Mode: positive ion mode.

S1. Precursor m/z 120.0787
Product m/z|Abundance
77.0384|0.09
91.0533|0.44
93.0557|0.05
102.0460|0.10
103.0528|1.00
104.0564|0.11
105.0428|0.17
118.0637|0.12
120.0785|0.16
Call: The ion is C8H10N+. Elutes at 28 s.
Peak assignments: 103.0528 C8H7+; 91.0533 C7H7+; 77.0384 C6H5+

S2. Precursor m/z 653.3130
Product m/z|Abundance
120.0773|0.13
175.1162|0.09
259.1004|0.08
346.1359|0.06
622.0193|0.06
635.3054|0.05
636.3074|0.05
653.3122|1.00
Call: Ion C35H43F2N4O6+; neutral C35H42F2N4O6, RDBE 16; structure open. Elutes at 143 s.
Peak assignments: 653.3122 precursor; 635.3054 C35H41F2N4O5+; 120.0773 C3H10N3O2+

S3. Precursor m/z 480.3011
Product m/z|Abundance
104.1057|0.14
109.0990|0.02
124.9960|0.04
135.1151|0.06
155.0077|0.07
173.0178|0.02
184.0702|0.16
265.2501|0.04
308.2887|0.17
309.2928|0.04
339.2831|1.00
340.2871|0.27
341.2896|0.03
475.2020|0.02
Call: The ion is C23H47NO7P+. Elutes at 377 s.
Peak assignments: 265.2501 C18H33O+; 135.1151 C10H15+; 104.1057 C5H14NO+

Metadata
Source: Homo sapiens
Instrument: impact
Clinical group: inflammatory bowel disease
Material: intestinal biopsy
